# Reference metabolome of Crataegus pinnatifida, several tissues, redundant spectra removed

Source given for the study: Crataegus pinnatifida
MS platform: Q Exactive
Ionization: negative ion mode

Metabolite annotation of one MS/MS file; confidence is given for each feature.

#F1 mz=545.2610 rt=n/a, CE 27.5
59.0139,66 C2H3O2-
71.0138,36 C3H3O2-
73.0295,18 C3H5O2-
89.0245,100 C3H5O3-
99.0089,29 C4H3O3-
101.0245,28 C4H5O3-
113.0244,5 C5H5O3-
125.0246,5 C6H5O3-
131.0350,13 C5H7O4-
149.0457,46 C5H9O5-
191.0563,16 C7H11O6-
221.0671,6 C8H13O7-
251.0782,9 C9H15O8-
311.0994,5 C11H19O10-
485.2404,17 C24H37O10- loss of C2H4O2
ID: The ion is C26H41O12-.

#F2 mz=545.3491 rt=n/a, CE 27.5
59.0139,100 C2H3O2-
423.3276,16 C29H43O2-
441.3374,7 C29H45O3-
485.3237,52
ID: C32H49O7-; most likely C32H50O7 as [M-H]-. No structure assigned.
Ranked candidates for C32H50O7 [M-H]-: 0.23 CC(=O)OC1CC2C(C)(C(=O)O)C(O)CCC23CC32CCC3(C)C(C(C)CC=CC(C)(C)OO)CCC3(C)C12; 0.03 Gloeophyllin J, C=C(CCC(C)C1CCC(=O)C1(C)C(CC1C(=O)CCC2C1(C)CCC(O)C2(C)C(=O)O)OC(C)=O)C(C)C; 0.74 none of these

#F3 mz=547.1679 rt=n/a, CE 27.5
59.0139,5 C2H3O2-
96.9600,5
119.0503,100 C8H7O-
145.0294,6 C9H5O2-
163.0402,100 C9H7O3-
325.0932,30 C15H17O8-
ID: C23H31O15-; most likely C21H28O13 as [M+CH3COO]-. No structure assigned.
Ranked candidates for C21H28O13 [M+CH3COO]-: 0.14 O=C(C=Cc1ccc(OC2OC(CO)C(O)C(O)C2O)cc1)OC1OC(CO)C(O)C(O)C1O (in silico); 0.86 none of these

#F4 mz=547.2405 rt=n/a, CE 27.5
59.0139,84 C2H3O2-
71.0138,46 C3H3O2-
72.9755,7
73.0294,17 C3H5O2-
82.9544,7
85.0295,12 C4H5O2-
89.0244,100 C3H5O3-
96.9603,12
99.0088,24 C4H3O3-
101.0245,36 C4H5O3-
113.0246,12 C5H5O3-
119.0356,6 C4H7O4-
125.0245,5 C6H5O3-
131.0351,11 C5H7O4-
148.0533,6
149.0458,44 C5H9O5-
161.0458,5 C6H9O5-
191.0564,22 C7H11O6-
221.0663,10 C8H13O7-
251.0769,6 C9H15O8-
ID: C25H39O13-; most likely C24H38O11 as [M+HCOO]-. No structure assigned.
Ranked candidates for C24H38O11 [M+HCOO]-: 0.19 CC(=O)C=CC1=C(C)CC(OC2OC(COC3OCC(O)(CO)C3O)C(O)C(O)C2O)CC1(C)C; 0.13 Eriojaposide A, CC1=CC(=O)CC(C)(C)C1C=CC(C)OC1OC(COC2OCC(O)C(O)C2O)C(O)C(O)C1O; 0.68 none of these

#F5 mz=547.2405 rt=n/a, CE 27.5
59.0139,65 C2H3O2-
71.0139,38 C3H3O2-
73.0295,17 C3H5O2-
85.0296,5 C4H5O2-
89.0245,100 C3H5O3-
99.0089,28 C4H3O3-
101.0245,31 C4H5O3-
113.0248,6 C5H5O3-
131.0350,13 C5H7O4-
149.0457,51 C5H9O5-
191.0565,16 C7H11O6-
221.0670,7 C8H13O7-
251.0776,5 C9H15O8-
311.0988,5 C11H19O10-
ID: C25H39O13-; most likely C24H38O11 as [M+HCOO]-. No structure assigned.
Ranked candidates for C24H38O11 [M+HCOO]-: 0.10 CC(=O)C=CC1=C(C)CC(OC2OC(COC3OCC(O)(CO)C3O)C(O)C(O)C2O)CC1(C)C; 0.04 CC1=CC(=O)CC(C)(C)C1C=CC(C)OC1OC(CO)C(O)C(O)C1OC1OCC(O)(CO)C1O; 0.86 none of these

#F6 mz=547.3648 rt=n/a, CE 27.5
59.0139,100 C2H3O2-
487.3450,16
ID: The ion is C32H51O7-.

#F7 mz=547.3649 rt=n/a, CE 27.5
59.0139,100 C2H3O2-
393.2792,4
409.3122,9 C28H41O2-
423.3289,5
425.3433,13 C29H45O2-
469.3328,7 C30H45O4- loss of C2H6O3
487.3442,24 C30H47O5- loss of C2H4O2
ID: The ion is C32H51O7-.

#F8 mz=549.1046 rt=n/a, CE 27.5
59.0138,23 C2H3O2-
61.9883,6
121.0295,100 C7H5O2-
165.0194,28 C8H5O4-
549.1047,24 C28H21O12- (precursor)
ID: C28H21O12-; most likely C28H22O12 as [M-H]-. No structure assigned.
Ranked candidates for C28H22O12 [M-H]-: 0.38 O=C(O)c1ccc(C(=O)OCCOC(=O)c2ccc(C(=O)OCCOC(=O)c3ccc(C(=O)O)cc3)cc2)cc1; 0.62 none of these

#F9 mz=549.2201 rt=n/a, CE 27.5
59.0139,28 C2H3O2-
71.0138,38 C3H3O2-
73.0294,16 C3H5O2-
83.0139,6 C4H3O2-
85.0296,17 C4H5O2-
89.0245,23 C3H5O3-
99.0088,14 C4H3O3-
101.0245,27 C4H5O3-
113.0245,13 C5H5O3-
125.0247,6 C6H5O3-
139.0767,31 C8H11O2-
161.0458,14 C6H9O5-
233.0670,4 C9H13O7-
357.1573,5
489.1987,100 C22H33O12- loss of C2H4O2
ID: C24H37O14-; most likely C22H34O12 as [M+CH3COO]-. No structure assigned.

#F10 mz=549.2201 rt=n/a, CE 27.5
59.0139,28 C2H3O2-
71.0138,38 C3H3O2-
73.0294,16 C3H5O2-
83.0139,6 C4H3O2-
85.0296,17 C4H5O2-
89.0245,23 C3H5O3-
99.0088,14 C4H3O3-
101.0245,27 C4H5O3-
113.0245,13 C5H5O3-
125.0247,6 C6H5O3-
139.0767,31 C8H11O2-
161.0458,14 C6H9O5-
233.0670,4 C9H13O7-
357.1573,5
489.1987,100 C22H33O12- loss of C2H4O2
ID: C24H37O14-; most likely C22H34O12 as [M+CH3COO]-. No structure assigned.

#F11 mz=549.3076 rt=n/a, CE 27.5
55.0189,2 C3H3O-
57.0345,6 C3H5O-
59.0138,3 C2H3O2-
69.0346,4 C4H5O-
81.0346,3 C5H5O-
83.0139,2 C4H3O2-
83.0503,5 C5H7O-
84.0217,4
85.0295,25 C4H5O2-
97.0295,32 C5H5O2-
111.0454,2 C6H7O2-
119.0868,4 C9H11-
469.2957,2 C29H41O5- loss of CH4O4
487.3060,1 C29H43O6- loss of CH2O3
505.3173,4 C29H45O7- loss of CO2
521.3135,3 C29H45O8- loss of CO
549.3080,100 C30H45O9- (precursor)
ID: C30H45O9-; most likely C30H46O9 as [M-H]-. No structure assigned.

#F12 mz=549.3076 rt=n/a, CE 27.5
57.0345,17 C3H5O-
59.0138,15 C2H3O2-
71.0139,7 C3H3O2-
81.0347,6 C5H5O-
83.0505,10 C5H7O-
84.0216,7
85.0295,83 C4H5O2-
93.0346,7 C6H5O-
95.0138,5 C5H3O2-
97.0295,16 C5H5O2-
111.0451,7 C6H7O2-
161.0606,9 C10H9O2-
191.0559,5 C7H11O6-
351.1949,4
505.3217,25
513.2874,20 C30H41O7- loss of 2 H2O
531.2971,20 C30H43O8- loss of H2O
549.3083,100 C30H45O9- (precursor)
ID: C30H45O9-; most likely C30H46O9 as [M-H]-. No structure assigned.
